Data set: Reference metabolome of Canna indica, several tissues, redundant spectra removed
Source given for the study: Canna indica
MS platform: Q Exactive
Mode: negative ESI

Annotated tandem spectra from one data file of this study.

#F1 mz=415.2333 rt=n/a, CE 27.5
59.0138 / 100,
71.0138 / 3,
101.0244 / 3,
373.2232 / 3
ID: Likely formula C21H36O8 ([M-H]-, ion C21H35O8-).
Fragment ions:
59.0138: C2H3O2-

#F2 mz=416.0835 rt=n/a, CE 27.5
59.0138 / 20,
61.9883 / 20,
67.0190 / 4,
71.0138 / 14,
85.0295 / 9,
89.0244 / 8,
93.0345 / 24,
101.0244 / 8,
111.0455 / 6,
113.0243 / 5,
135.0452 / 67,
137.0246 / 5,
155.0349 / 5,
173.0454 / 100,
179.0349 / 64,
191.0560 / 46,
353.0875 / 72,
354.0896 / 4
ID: The ion is C16H18NO12-.
Fragment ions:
59.0138: C2H3O2-
67.0190: C4H3O-
71.0138: C3H3O2-
85.0295: C4H5O2-
89.0244: C3H5O3-
93.0345: C6H5O-
101.0244: C4H5O3-
111.0455: C6H7O2-
113.0243: C5H5O3-
135.0452: C8H7O2-
137.0246: C7H5O3-
155.0349: C7H7O4-
173.0454: C7H9O5-
179.0349: C9H7O4-
191.0560: C7H11O6-

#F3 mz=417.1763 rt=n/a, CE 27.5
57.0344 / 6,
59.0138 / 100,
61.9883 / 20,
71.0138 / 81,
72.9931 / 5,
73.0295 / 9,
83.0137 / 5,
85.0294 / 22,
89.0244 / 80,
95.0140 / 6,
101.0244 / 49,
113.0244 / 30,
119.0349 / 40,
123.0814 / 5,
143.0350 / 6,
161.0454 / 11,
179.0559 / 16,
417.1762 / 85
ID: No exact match. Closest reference: 2-(6-hydroxy-2,6-dimethylocta-2,7-dienoxy)-6-(hydroxymethyl)oxane-3,4,5-triol, C=CC(C)(O)CCC=C(C)COC1OC(CO)C(O)C(O)C1O ([M-H]- 331.1762), shifted by +86.0004 (+C3H2O3). (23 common, 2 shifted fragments) That gives C19H30O10 ([M-H]-).
Fragment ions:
57.0344: C3H5O-
59.0138: C2H3O2-
71.0138: C3H3O2-
72.9931: C2HO3-
73.0295: C3H5O2-
83.0137: C4H3O2-
85.0294: C4H5O2-
89.0244: C3H5O3-
95.0140: C5H3O2-
101.0244: C4H5O3-
113.0244: C5H5O3-
119.0349: C4H7O4-
143.0350: C6H7O4-
161.0454: C6H9O5-
417.1762: C19H29O10- precursor

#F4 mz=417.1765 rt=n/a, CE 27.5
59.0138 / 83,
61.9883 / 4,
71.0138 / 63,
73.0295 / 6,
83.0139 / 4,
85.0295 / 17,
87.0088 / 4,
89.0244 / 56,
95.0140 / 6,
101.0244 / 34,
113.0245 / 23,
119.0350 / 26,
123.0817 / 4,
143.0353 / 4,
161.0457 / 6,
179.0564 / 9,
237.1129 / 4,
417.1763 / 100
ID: Likely formula C19H30O10 ([M-H]-, ion C19H29O10-).
Fragment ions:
59.0138: C2H3O2-
71.0138: C3H3O2-
73.0295: C3H5O2-
83.0139: C4H3O2-
85.0295: C4H5O2-
87.0088: C3H3O3-
89.0244: C3H5O3-
95.0140: C5H3O2-
101.0244: C4H5O3-
113.0245: C5H5O3-
119.0350: C4H7O4-
123.0817: C8H11O-
143.0353: C6H7O4-
161.0457: C6H9O5-
179.0564: C6H11O6-
417.1763: C19H29O10- precursor

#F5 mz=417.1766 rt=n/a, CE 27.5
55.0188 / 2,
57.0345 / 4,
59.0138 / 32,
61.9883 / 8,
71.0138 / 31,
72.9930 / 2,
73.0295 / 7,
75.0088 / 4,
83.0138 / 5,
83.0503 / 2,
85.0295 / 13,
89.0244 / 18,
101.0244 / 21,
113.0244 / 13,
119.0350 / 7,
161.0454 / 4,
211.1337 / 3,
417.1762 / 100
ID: Level 3: related to the [M-H]- ion of 2-(6-hydroxy-2,6-dimethylocta-2,7-dienoxy)-6-(hydroxymethyl)oxane-3,4,5-triol, C=CC(C)(O)CCC=C(C)COC1OC(CO)C(O)C(O)C1O, with +C3H2O3 (+86.0004 Da). 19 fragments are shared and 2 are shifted. Likely C19H30O10, observed as [M-H]-. The scaffold is a hypothesis.
Fragment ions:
55.0188: C3H3O-
57.0345: C3H5O-
59.0138: C2H3O2-
71.0138: C3H3O2-
72.9930: C2HO3-
73.0295: C3H5O2-
75.0088: C2H3O3-
83.0138: C4H3O2-
83.0503: C5H7O-
85.0295: C4H5O2-
89.0244: C3H5O3-
101.0244: C4H5O3-
113.0244: C5H5O3-
119.0350: C4H7O4-
161.0454: C6H9O5-
417.1762: C19H29O10- precursor

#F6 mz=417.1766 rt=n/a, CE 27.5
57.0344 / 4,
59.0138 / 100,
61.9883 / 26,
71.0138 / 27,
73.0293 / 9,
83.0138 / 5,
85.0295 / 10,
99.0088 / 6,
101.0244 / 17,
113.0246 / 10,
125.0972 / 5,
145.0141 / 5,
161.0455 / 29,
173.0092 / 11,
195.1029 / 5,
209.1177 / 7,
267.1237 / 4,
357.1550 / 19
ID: The ion is C19H29O10-.
Fragment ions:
57.0344: C3H5O-
59.0138: C2H3O2-
71.0138: C3H3O2-
73.0293: C3H5O2-
83.0138: C4H3O2-
85.0295: C4H5O2-
99.0088: C4H3O3-
101.0244: C4H5O3-
113.0246: C5H5O3-
125.0972: C8H13O-
145.0141: C5H5O5-
161.0455: C6H9O5-
173.0092: C6H5O6-
195.1029: C11H15O3-

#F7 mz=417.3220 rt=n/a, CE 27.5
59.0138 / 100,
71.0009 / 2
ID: The ion is C23H45O6-.
Fragment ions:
59.0138: C2H3O2-

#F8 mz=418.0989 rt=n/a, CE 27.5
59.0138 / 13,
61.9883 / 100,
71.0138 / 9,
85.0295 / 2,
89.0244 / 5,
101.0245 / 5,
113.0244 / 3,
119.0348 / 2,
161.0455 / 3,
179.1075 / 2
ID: Level 4: C16H20NO12-.
Fragment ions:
59.0138: C2H3O2-
71.0138: C3H3O2-
89.0244: C3H5O3-
101.0245: C4H5O3-
